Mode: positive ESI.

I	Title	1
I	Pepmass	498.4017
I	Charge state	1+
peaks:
ion 85.1014: 323 "C6H13+"
ion 89.0598: 856 "C4H9O2+"
ion 97.1013: 103 "C7H13+"
ion 115.1118: 497 "C7H15O+"
ion 117.0910: 453 "C6H13O2+"
ion 133.0860: 643 "C6H13O3+"
ion 173.1538: 1000 "C10H21O2+"
ion 177.1123: 212 "C8H17O4+"
ion 231.1956: 99 "C13H27O3+"
ion 236.1494: 491 "C10H22NO5+"
ion 327.2016: 147 "C14H31O8+"
ion 447.3469: 129
ion 480.3685: 147
ion 481.3736: 326 "C25H53O8+ loss of NH3"
-> Ion formula C25H56NO8+; adduct and structure open. Likely class: Organooxygen compounds. Retention time: 312 s.

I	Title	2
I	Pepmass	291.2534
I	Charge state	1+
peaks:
ion 81.0702: 25
ion 83.0858: 29
ion 85.1014: 265 "C6H13+"
ion 89.0598: 1000
ion 95.0857: 45 "C7H11+"
ion 107.0703: 55 "C4H11O3+"
ion 109.1014: 29
ion 133.0860: 193
ion 151.0967: 320 "C6H15O4+"
ion 203.0885: 23
ion 217.1592: 58
ion 245.1899: 34
ion 255.2111: 33
ion 273.2205: 63
-> Likely formula C16H34O4 ([M+H]+, ion C16H35O4+). Likely class: Organooxygen compounds. Retention time: 314 s.
Structure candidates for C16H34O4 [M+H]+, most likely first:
  2-[2-(2-decoxyethoxy)ethoxy]ethanol, CCCCCCCCCCOCCOCCOCCO: 30%
  2-[2-[2-(8-methylnonoxy)ethoxy]ethoxy]ethanol, CC(C)CCCCCCCOCCOCCOCCO: 16%
  2-[2-[2-(7-methylnonoxy)ethoxy]ethoxy]ethanol, CCC(C)CCCCCCOCCOCCOCCO: 6%
  2-[2-[2-(3-methylnonoxy)ethoxy]ethoxy]ethanol, CCCCCCC(C)CCOCCOCCOCCO: 6%
  other: 42%

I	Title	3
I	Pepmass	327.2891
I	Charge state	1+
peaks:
ion 81.0701: 122 "C6H9+"
ion 83.0857: 103 "C6H11+"
ion 85.1014: 101 "C6H13+"
ion 95.0856: 177 "C7H11+"
ion 97.1013: 102 "C7H13+"
ion 105.0335: 24
ion 109.1013: 112 "C8H13+"
ion 111.1170: 32 "C8H15+"
ion 123.1170: 52 "C9H15+"
ion 271.2626: 32 "C17H35O2+ loss of C3H4O"
ion 291.2317: 69
ion 295.0594: 41
ion 310.3096: 26
ion 327.2895: 1000 "C20H39O3+ precursor"
-> Ion formula C20H39O3+; adduct and structure open. Retention time: 314 s.

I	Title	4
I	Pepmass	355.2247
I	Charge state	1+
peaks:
ion 83.0858: 213 "C6H11+"
ion 97.1013: 21
ion 98.9843: 256 "H4O4P+"
ion 101.0962: 335 "C6H13O+"
ion 125.0000: 71 "C2H6O4P+"
ion 143.0105: 162 "C2H8O5P+"
ion 199.0731: 1000 "C6H16O5P+"
ion 255.1355: 260 "C10H24O5P+"
ion 299.1614: 134 "C12H28O6P+ loss of C4H8"
ion 355.2231: 102 "C16H36O6P+ precursor"
-> Likely formula C16H35O6P ([M+H]+, ion C16H36O6P+). Likely class: Organic phosphoric acids and derivatives. Retention time: 315 s.
Structure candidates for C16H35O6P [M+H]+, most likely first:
  CCCCOCCOP(=O)(OCCCC)OCCOCCCC (in silico): 22%
  other: 78%

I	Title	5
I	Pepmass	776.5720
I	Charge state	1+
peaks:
ion 85.1014: 250 "C6H13+"
ion 87.0442: 144 "C4H7O2+"
ion 89.0598: 1000 "C4H9O2+"
ion 97.1013: 55 "C7H13+"
ion 101.0598: 151 "C5H9O2+"
ion 111.1169: 55 "C8H15+"
ion 117.0911: 123 "C6H13O2+"
ion 131.0703: 47 "C6H11O3+"
ion 133.0860: 672 "C6H13O3+"
ion 177.1123: 199 "C8H17O4+"
ion 221.1386: 47 "C10H21O5+"
ion 447.3465: 42
ion 759.5464: 45 "C38H79O14+ loss of NH3"
ion 776.5739: 73 "C38H82NO14+ precursor"
-> Likely formula C38H78O14 ([M+NH4]+, ion C38H82NO14+). Likely class: Organooxygen compounds. Retention time: 316 s.
Structure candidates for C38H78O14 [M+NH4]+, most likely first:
  CCCCCCCCCCCCOCCOCCOCCOCCOCCOCCOCCOCCOCCOCCOCCOCCOCCO: 30%
  other: 70%

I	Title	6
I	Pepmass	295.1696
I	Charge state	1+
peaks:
ion 91.0543: 185 "C7H7+"
ion 105.0699: 1000 "C8H9+"
ion 117.0699: 48 "C9H9+"
ion 119.0856: 41 "C9H11+"
ion 129.0699: 69 "C10H9+"
ion 131.0856: 395 "C10H11+"
ion 143.0856: 205 "C11H11+"
ion 171.1169: 260 "C13H15+"
ion 181.1013: 61 "C14H13+"
ion 199.1117: 62 "C14H15O+ loss of C6H8O"
ion 217.1223: 43 "C14H17O2+ loss of C6H6"
ion 259.1479: 38
ion 277.1583: 94 "C20H21O+ loss of H2O"
ion 295.1686: 44 "C20H23O2+ precursor"
-> Ion formula C20H23O2+; adduct and structure open. Retention time: 317 s.

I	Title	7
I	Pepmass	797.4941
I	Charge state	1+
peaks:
ion 83.0857: 146 "C6H11+"
ion 89.0599: 30
ion 98.9841: 83 "H4O4P+"
ion 101.0963: 269 "C6H13O+"
ion 143.0105: 109 "C2H8O5P+"
ion 154.0865: 31
ion 199.0731: 1000 "C6H16O5P+"
ion 225.0893: 33
ion 299.1614: 940 "C12H28O6P+"
ion 399.2502: 590 "C18H40O7P+"
ion 537.4877: 28
ion 797.5011: 215 "C36H79O14P2+ precursor"
-> Ion formula C36H79O14P2+; adduct and structure open. Likely class: Organic phosphoric acids and derivatives. Retention time: 318 s.

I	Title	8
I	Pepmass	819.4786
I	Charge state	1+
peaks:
ion 87.0442: 27
ion 146.9819: 128
ion 203.0444: 29
ion 221.0552: 47 "C6H15NaO5P+"
ion 321.1436: 159 "C12H27NaO6P+"
ion 421.2329: 1000
-> Ion formula C36H78NaO14P2+; adduct and structure open. Likely class: Organic phosphoric acids and derivatives. Retention time: 319 s.

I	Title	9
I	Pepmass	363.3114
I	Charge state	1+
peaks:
ion 83.0859: 22
ion 85.1014: 391 "C6H13+"
ion 89.0598: 1000
ion 97.1012: 43 "C7H13+"
ion 99.1169: 44 "C7H15+"
ion 107.0704: 63 "C4H11O3+"
ion 111.1170: 37
ion 113.1326: 22
ion 133.0860: 489
ion 151.0966: 75 "C6H15O4+"
ion 177.1122: 96
ion 195.1228: 459 "C8H19O5+"
ion 363.3109: 130 "C20H43O5+ precursor"
-> Ion formula C20H43O5+; adduct and structure open. Likely class: Organooxygen compounds. Retention time: 323 s.

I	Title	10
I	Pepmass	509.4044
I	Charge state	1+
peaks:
ion 83.0857: 28
ion 85.1014: 312 "C6H13+"
ion 87.0442: 38
ion 89.0598: 1000
ion 97.1013: 28
ion 99.1168: 30
ion 111.1169: 40
ion 113.1326: 27
ion 117.0911: 44 "C6H13O2+"
ion 133.0860: 621
ion 177.1122: 156
ion 239.1490: 22
ion 327.2013: 59 "C14H31O8+"
ion 447.3469: 30
-> Likely formula C27H56O8 ([M+H]+, ion C27H57O8+). Likely class: Organooxygen compounds. Retention time: 327 s.
Structure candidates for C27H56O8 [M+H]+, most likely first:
  CCCCCCCCCCCCCOCCOCCOCCOCCOCCOCCOCCO: 13%
  CC(C)CCCCCCCCCCOCCOCCOCCOCCOCCOCCOCCO: 9%
  other: 78%

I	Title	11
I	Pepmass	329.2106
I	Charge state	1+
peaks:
ion 171.0806: 46 "C12H11O+"
ion 187.1119: 1000 "C13H15O+"
ion 199.1118: 54 "C14H15O+"
ion 213.1275: 78 "C15H17O+"
ion 227.1435: 80 "C16H19O+"
ion 269.1898: 137 "C19H25O+ loss of C2H4O2"
ion 329.2112: 176 "C21H29O3+ precursor"
-> Likely formula C21H28O3 ([M+H]+, ion C21H29O3+). Likely class: Prenol lipids. Retention time: 328 s.
Structure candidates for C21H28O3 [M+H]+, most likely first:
  methyl 7-oxodehydroabietate, COC(=O)C1(C)CCCC2(C)c3ccc(C(C)C)cc3C(=O)CC12: 49%
  COC(=O)C1(C)CCCC2(C)c3cc(O)c(C(C)C)cc3C=CC12: 14%
  C=C(C)c1cc(O)cc2c1CCC1C(C)(C(=O)OC)CCCC21C: 6%
  other: 31%

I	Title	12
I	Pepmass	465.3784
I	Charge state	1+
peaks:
ion 83.0858: 23
ion 85.1014: 313 "C6H13+"
ion 87.0442: 23
ion 89.0598: 1000
ion 97.1013: 31
ion 99.1169: 32
ion 111.1170: 35
ion 113.1326: 26
ion 117.0911: 27
ion 133.0860: 567
ion 177.1123: 138
ion 195.1229: 27
ion 283.1748: 113 "C12H27O7+"
ion 465.3796: 25 "C25H53O7+ precursor"
-> Likely formula C25H52O7 ([M+H]+, ion C25H53O7+). Likely class: Organooxygen compounds. Retention time: 329 s.
Structure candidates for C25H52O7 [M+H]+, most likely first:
  CCCCCCCCCCCCCOCCOCCOCCOCCOCCOCCO: 30%
  CC(C)CCCCCCCCCCOCCOCCOCCOCCOCCOCCO: 5%
  other: 65%

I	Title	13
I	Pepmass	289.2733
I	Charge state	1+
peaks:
ion 85.1014: 1000 "C6H13+"
ion 89.0599: 521
ion 99.1169: 55 "C7H15+"
ion 107.0704: 509 "C4H11O3+"
ion 113.1326: 33
ion 127.1482: 22
ion 191.1796: 77 "C14H23+ loss of C3H14O3"
-> Likely formula C17H36O3 ([M+H]+, ion C17H37O3+). Retention time: 331 s.
Structure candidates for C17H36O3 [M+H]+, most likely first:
  2-(2-tridecoxyethoxy)ethanol, CCCCCCCCCCCCCOCCOCCO: 10%
  other: 90%

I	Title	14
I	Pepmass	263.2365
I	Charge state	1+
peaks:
ion 81.0701: 544 "C6H9+"
ion 93.0700: 92 "C7H9+"
ion 95.0856: 610 "C7H11+"
ion 107.0856: 89 "C8H11+"
ion 109.1013: 424 "C8H13+"
ion 121.1013: 129 "C9H13+"
ion 123.1169: 212 "C9H15+"
ion 133.1013: 101 "C10H13+"
ion 137.1325: 106 "C10H17+"
ion 147.1170: 102 "C11H15+"
ion 149.1326: 98 "C11H17+"
ion 161.1329: 87 "C12H17+"
ion 245.2264: 298 "C18H29+ loss of H2O"
ion 263.2368: 1000 "C18H31O+ precursor"
-> Ion formula C18H31O+; adduct and structure open. Likely class: Fatty Acyls. Retention time: 333 s.

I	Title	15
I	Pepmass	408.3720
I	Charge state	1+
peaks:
ion 85.0650: 993 "C5H9O+"
ion 85.1014: 515 "C6H13+"
ion 87.0442: 132 "C4H7O2+"
ion 89.0598: 1000
ion 103.0390: 171 "C4H7O3+"
ion 103.0754: 62 "C5H11O2+"
ion 107.0703: 71 "C4H11O3+"
ion 133.0860: 533
ion 149.0234: 87
ion 151.0967: 92 "C6H15O4+"
ion 163.0967: 149 "C7H15O4+"
ion 177.1122: 137
ion 195.1228: 914 "C8H19O5+"
ion 391.3425: 637 "C22H47O5+ loss of NH3"
-> Likely formula C22H46O5 ([M+NH4]+, ion C22H50NO5+). Retention time: 336 s.
Structure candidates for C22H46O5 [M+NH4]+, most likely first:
  2-[2-[2-(2-tetradecoxyethoxy)ethoxy]ethoxy]ethanol, CCCCCCCCCCCCCCOCCOCCOCCOCCO: 41%
  other: 59%

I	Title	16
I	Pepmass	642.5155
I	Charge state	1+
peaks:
ion 85.1013: 320 "C6H13+"
ion 87.0442: 94 "C4H7O2+"
ion 89.0598: 1000 "C4H9O2+"
ion 97.1013: 51 "C7H13+"
ion 117.0910: 90 "C6H13O2+"
ion 133.0860: 776 "C6H13O3+"
ion 177.1122: 285 "C8H17O4+"
ion 221.1386: 63 "C10H21O5+"
ion 271.2630: 46
ion 415.2538: 97 "C18H39O10+"
ion 427.3574: 188
ion 597.4581: 68
ion 625.4896: 91 "C33H69O10+ loss of NH3"
ion 642.5162: 294 "C33H72NO10+ precursor"
-> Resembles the [M+NH4]+ spectrum of Polidocanol (CCCCCCCCCCCCOCCOCCOCCOCCOCCOCCOCCOCCOCCO, m/z 600.4681); the precursor differs by +C3H6. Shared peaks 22, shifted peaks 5. So [M+NH4]+ of C33H68O10. Suggests C3H6 more (longer chain). The formula is firmer than the structure. Retention time: 336 s.

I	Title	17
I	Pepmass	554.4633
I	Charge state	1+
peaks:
ion 85.1014: 292 "C6H13+"
ion 87.0442: 53 "C4H7O2+"
ion 89.0598: 1000
ion 117.0911: 54 "C6H13O2+"
ion 133.0860: 705
ion 177.1122: 260
ion 221.1387: 56
ion 271.2628: 56 "C17H35O2+"
ion 283.1747: 52 "C12H27O7+"
ion 315.2895: 49
ion 327.2011: 228 "C14H31O8+"
ion 509.4048: 210 "C27H57O8+ loss of C2H7N"
ion 537.4367: 115 "C29H61O8+ loss of NH3"
ion 554.4650: 302 "C29H64NO8+ precursor"
-> Likely formula C29H60O8 ([M+NH4]+, ion C29H64NO8+). Likely class: Organooxygen compounds. Retention time: 337 s.
Structure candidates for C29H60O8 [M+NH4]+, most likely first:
  CCCCCCCCCCCCCCCOCCOCCOCCOCCOCCOCCOCCO: 48%
  other: 52%

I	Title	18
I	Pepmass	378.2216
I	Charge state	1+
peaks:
ion 85.1013: 182 "C6H13+"
ion 87.0442: 107
ion 89.0598: 222
ion 105.0699: 1000 "C8H9+"
ion 107.0703: 28
ion 133.0859: 64
ion 151.0966: 317
ion 180.0806: 41 "C13H10N+"
ion 194.0966: 48 "C14H12N+"
ion 196.1120: 75 "C14H14N+"
ion 274.1589: 54 "C20H20N+"
ion 300.1742: 138 "C22H22N+ loss of C6H6"
ion 361.3322: 54
ion 378.2217: 443 "C28H28N+ precursor"
-> Likely formula C28H27N ([M+H]+, ion C28H28N+). Retention time: 342 s.
Structure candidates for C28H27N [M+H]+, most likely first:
  4-(1-phenylethyl)-N-[4-(1-phenylethyl)phenyl]aniline, CC(c1ccccc1)c1ccc(Nc2ccc(C(C)c3ccccc3)cc2)cc1: 9%
  2-(1-phenylethyl)-N-[2-(1-phenylethyl)phenyl]aniline, CC(c1ccccc1)c1ccccc1Nc1ccccc1C(C)c1ccccc1: 9%
  other: 82%

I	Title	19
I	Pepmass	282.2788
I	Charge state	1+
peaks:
ion 81.0701: 225 "C6H9+"
ion 83.0857: 459 "C6H11+"
ion 95.0856: 294 "C7H11+"
ion 97.1012: 463 "C7H13+"
ion 100.0757: 178 "C5H10NO+"
ion 109.1012: 177 "C8H13+"
ion 111.1169: 220 "C8H15+"
ion 114.0914: 193 "C6H12NO+"
ion 121.1012: 225 "C9H13+"
ion 135.1168: 247 "C10H15+"
ion 149.1326: 200 "C11H17+"
ion 247.2421: 363 "C18H31+ loss of H2O + NH3"
ion 265.2524: 334 "C18H33O+ loss of NH3"
ion 282.2787: 1000 "C18H36NO+ precursor"
-> Ion formula C18H36NO+; adduct and structure open. Likely class: Fatty Acyls. Retention time: 342 s.

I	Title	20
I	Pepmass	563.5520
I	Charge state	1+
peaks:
ion 81.0701: 117 "C6H9+"
ion 83.0857: 191 "C6H11+"
ion 87.0442: 98 "C4H7O2+"
ion 95.0856: 135 "C7H11+"
ion 97.1012: 190 "C7H13+"
ion 109.1012: 88 "C8H13+"
ion 111.1168: 102 "C8H15+"
ion 114.0913: 77 "C6H12NO+"
ion 121.1012: 94 "C9H13+"
ion 135.1168: 113 "C10H15+"
ion 149.1326: 99 "C11H17+"
ion 247.2420: 224 "C18H31+"
ion 265.2523: 233 "C18H33O+"
ion 282.2787: 1000 "C18H36NO+"
-> Ion formula C36H71N2O2+; adduct and structure open. Likely class: Fatty Acyls. Retention time: 342 s.

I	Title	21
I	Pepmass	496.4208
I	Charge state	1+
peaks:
ion 85.1013: 62 "C6H13+"
ion 87.0441: 21
ion 89.0598: 1000
ion 133.0859: 675
ion 149.0234: 29
ion 177.1122: 219
ion 195.1227: 48 "C8H19O5+"
ion 239.1489: 46 "C10H23O6+"
ion 283.1747: 630 "C12H27O7+"
ion 479.3946: 46 "C26H55O7+ loss of NH3"
-> Likely formula C26H54O7 ([M+NH4]+, ion C26H58NO7+). Likely class: Organooxygen compounds. Retention time: 342 s.
Structure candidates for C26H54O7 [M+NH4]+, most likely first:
  3,6,9,12,15,18-Hexaoxadotriacontan-1-ol, CCCCCCCCCCCCCCOCCOCCOCCOCCOCCOCCO: 30%
  CCCCCCCCCCCCC(C)OCCOCCOCCOCCOCCOCCO (in silico): 7%
  other: 63%

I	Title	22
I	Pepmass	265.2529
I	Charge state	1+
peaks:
ion 81.0701: 250 "C6H9+"
ion 83.0857: 307 "C6H11+"
ion 93.0699: 91 "C7H9+"
ion 95.0856: 321 "C7H11+"
ion 97.1013: 324 "C7H13+"
ion 107.0855: 94 "C8H11+"
ion 109.1012: 179 "C8H13+"
ion 111.1169: 137 "C8H15+"
ion 121.1013: 197 "C9H13+"
ion 135.1169: 231 "C10H15+"
ion 149.1326: 143 "C11H17+"
ion 163.1483: 79 "C12H19+"
ion 247.2421: 330 "C18H31+ loss of H2O"
ion 265.2524: 1000 "C18H33O+ precursor"
-> Ion formula C18H33O+; adduct and structure open. Likely class: Fatty Acyls. Retention time: 342 s.

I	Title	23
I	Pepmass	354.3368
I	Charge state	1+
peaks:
ion 81.0701: 735 "C6H9+"
ion 83.0857: 858 "C6H11+"
ion 95.0856: 858 "C7H11+"
ion 97.1012: 1000 "C7H13+"
ion 109.1012: 549 "C8H13+"
ion 111.1169: 439 "C8H15+"
ion 121.1012: 323 "C9H13+"
ion 123.1168: 303 "C9H15+"
ion 133.1012: 223
ion 135.1168: 272 "C10H15+"
ion 175.1482: 221
ion 301.2885: 358
ion 319.2994: 659 "C22H39O+ loss of H2O + NH3"
ion 336.3259: 261
-> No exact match. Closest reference: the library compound, NCCCCCCCCCCCCCCCC(=O)C1CCCCC1 ([M+H]+ 338.3417), shifted by +15.9949 (+O). 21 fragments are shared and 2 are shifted. That gives C22H43NO2 ([M+H]+). The link is tentative. Retention time: 344 s.

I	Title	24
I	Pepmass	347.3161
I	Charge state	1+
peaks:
ion 81.0702: 52 "C6H9+"
ion 83.0857: 40 "C6H11+"
ion 85.1013: 276 "C6H13+"
ion 89.0598: 1000
ion 95.0857: 76 "C7H11+"
ion 97.1013: 45 "C7H13+"
ion 107.0700: 59 "C4H11O3+"
ion 109.1012: 44 "C8H13+"
ion 133.0859: 223
ion 151.0967: 412 "C6H15O4+"
ion 175.0574: 42
ion 203.0886: 36
ion 329.2856: 73
ion 330.2395: 49
-> Ion formula C20H43O4+; adduct and structure open. Likely class: Organooxygen compounds. Retention time: 346 s.

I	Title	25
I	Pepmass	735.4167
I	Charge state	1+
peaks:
ion 86.0602: 551 "C4H8NO+"
ion 98.0601: 68 "C5H8NO+"
ion 115.0867: 530 "C5H11N2O+"
ion 125.0710: 40
ion 227.1394: 30
ion 345.1625: 26
ion 377.1337: 65
ion 401.2250: 25
ion 517.2894: 45
ion 534.3167: 53 "C37H41FNO+"
ion 605.3539: 1000
ion 615.3378: 24
ion 717.4065: 171 "C46H54FN2O4+ loss of H2O"
-> Formula C46H55FN2O5 ([M+H]+), rings plus double bonds: 20. No structure assigned. Retention time: 346 s.

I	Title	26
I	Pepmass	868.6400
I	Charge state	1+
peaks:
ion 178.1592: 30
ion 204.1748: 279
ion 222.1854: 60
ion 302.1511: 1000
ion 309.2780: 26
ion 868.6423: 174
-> Not annotated. Retention time: 347 s.

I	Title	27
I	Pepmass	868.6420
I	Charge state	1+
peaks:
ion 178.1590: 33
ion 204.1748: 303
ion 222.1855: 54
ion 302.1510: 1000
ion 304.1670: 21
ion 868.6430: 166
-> No confident match or formula. Retention time: 347 s.

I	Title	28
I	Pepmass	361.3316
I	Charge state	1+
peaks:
ion 83.0857: 66
ion 85.1013: 1000 "C6H13+"
ion 89.0598: 684
ion 91.0543: 84
ion 92.0575: 40
ion 97.1015: 77 "C7H13+"
ion 99.1168: 100 "C7H15+"
ion 103.0756: 40
ion 111.1168: 43
ion 113.1325: 34 "C8H17+"
ion 117.0911: 153
ion 133.0859: 120
ion 151.0967: 298 "C6H15O4+"
ion 269.3030: 50
-> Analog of Triethylene Glycol Monododecyl Ether (CCCCCCCCCCCCOCCOCCOCCO); mass difference +42.0470, +C3H6. 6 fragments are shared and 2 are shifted. Formula C21H44O4, [M+H]+. Treat the relationship as a lead only. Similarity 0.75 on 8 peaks. Retention time: 352 s.

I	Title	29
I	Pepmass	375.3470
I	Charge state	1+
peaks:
ion 83.0858: 39
ion 85.1013: 1000 "C6H13+"
ion 89.0598: 103
ion 97.1013: 48 "C7H13+"
ion 99.1168: 76 "C7H15+"
ion 111.1168: 37
ion 113.1325: 64 "C8H17+"
ion 117.0911: 180 "C6H13O2+"
ion 127.1484: 40
ion 151.0966: 35
ion 183.2106: 52 "C13H27+"
ion 193.1436: 22
-> Likely formula C22H46O4 ([M+H]+, ion C22H47O4+). Likely class: Organooxygen compounds. Retention time: 359 s.
Structure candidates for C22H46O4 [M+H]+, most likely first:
  2-[2-(2-hexadecoxyethoxy)ethoxy]ethanol, CCCCCCCCCCCCCCCCOCCOCCOCCO: 18%
  CCCCCCCCCCCCCOCC(C)OCC(C)OCC(C)O (in silico): 13%
  1-(2-hexyldecoxy)-3-(2-hydroxypropoxy)propan-2-ol, CCCCCCCCC(CCCCCC)COCC(O)COCC(C)O: 3%
  other: 66%

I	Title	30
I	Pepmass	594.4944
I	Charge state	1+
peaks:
ion 83.0857: 115 "C6H11+"
ion 89.0598: 448
ion 95.0856: 92 "C7H11+"
ion 97.1013: 122 "C7H13+"
ion 133.0860: 296
ion 157.1226: 119 "C9H17O2+"
ion 177.1122: 113
ion 229.1585: 172 "C16H21O+"
ion 247.1695: 112 "C16H23O2+"
ion 275.1638: 207 "C17H23O3+"
ion 311.2938: 1000 "C20H39O2+"
ion 531.4407: 148
ion 577.4570: 152
ion 594.4923: 139 "C32H68NO8+ precursor"
-> Ion formula C32H68NO8+; adduct and structure open. This ion alone may not settle the call. Retention time: 360 s.

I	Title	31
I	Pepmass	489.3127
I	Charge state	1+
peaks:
ion 265.0623: 449 "C13H14O4P+"
ion 321.1250: 584 "C17H22O4P+"
ion 377.1880: 1000 "C21H30O4P+"
ion 433.2504: 352 "C25H38O4P+ loss of C4H8"
ion 489.3118: 71 "C29H46O4P+ precursor"
-> Likely formula C29H45O4P ([M+H]+, ion C29H46O4P+). Likely class: Organic phosphoric acids and derivatives. Retention time: 363 s.
Structure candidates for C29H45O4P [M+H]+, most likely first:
  bis(2,4-ditert-butylphenyl) methyl phosphate, COP(=O)(Oc1ccc(C(C)(C)C)cc1C(C)(C)C)Oc1ccc(C(C)(C)C)cc1C(C)(C)C: 30%
  Cc1cc(C(C)(C)C)c(OP(=O)(O)Oc2ccc(C(C)(C)C)cc2C(C)(C)C)c(C(C)(C)C)c1 (in silico): 8%
  other: 62%

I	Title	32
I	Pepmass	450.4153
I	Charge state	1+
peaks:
ion 83.0858: 49 "C6H11+"
ion 85.1013: 1000 "C6H13+"
ion 89.0599: 62
ion 97.1013: 65 "C7H13+"
ion 99.1169: 145 "C7H15+"
ion 113.1325: 108 "C8H17+"
ion 117.0910: 396 "C6H13O2+"
ion 127.1482: 81 "C9H19+"
ion 175.1331: 56 "C9H19O3+"
ion 183.2108: 183 "C13H27+"
ion 241.2527: 135 "C16H33O+"
ion 299.2940: 124
ion 433.3890: 196 "C25H53O5+ loss of NH3"
ion 447.3467: 111
-> Likely formula C25H52O5 ([M+NH4]+, ion C25H56NO5+). Likely class: Organooxygen compounds. Retention time: 366 s.
Structure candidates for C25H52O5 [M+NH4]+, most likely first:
  CCCCCCCCCCCCCOCC(C)OCC(C)OCC(C)OCC(C)O (in silico): 17%
  CC(C)CCCCCCCCCCOCC(C)OCC(C)OCC(C)OCC(C)O (in silico): 3%
  other: 80%

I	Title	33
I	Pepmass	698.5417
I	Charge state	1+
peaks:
ion 85.1014: 171 "C6H13+"
ion 87.0442: 150 "C4H7O2+"
ion 89.0598: 481 "C4H9O2+"
ion 97.1014: 80 "C7H13+"
ion 103.0391: 1000 "C4H7O3+"
ion 103.0754: 101 "C5H11O2+"
ion 117.0911: 79 "C6H13O2+"
ion 131.0703: 64 "C6H11O3+"
ion 133.0860: 209 "C6H13O3+"
ion 147.0653: 114 "C6H11O4+"
ion 177.1123: 78 "C8H17O4+"
ion 235.1180: 58 "C10H19O6+"
ion 341.3412: 59 "C22H45O2+"
ion 698.5414: 72 "C36H76NO11+ precursor"
-> Likely formula C36H72O11 ([M+NH4]+, ion C36H76NO11+). Likely class: Carboxylic acids and derivatives. Retention time: 368 s.
Structure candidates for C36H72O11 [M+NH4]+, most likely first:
  CCCCCCCCCCCCCCCCCCOCCOCCOCCOCCOCCOCCOCCOCCOCC(=O)O: 49%
  other: 51%

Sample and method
Source: Amycolatopsis
MS platform: Q-Exactive
Preparation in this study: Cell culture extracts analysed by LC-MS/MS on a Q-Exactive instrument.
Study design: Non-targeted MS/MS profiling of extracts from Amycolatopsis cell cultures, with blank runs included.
This injection: material: cell culture extract; method: Q-Exactive LC-MS/MS
Title: Amycolatopsis Extracts
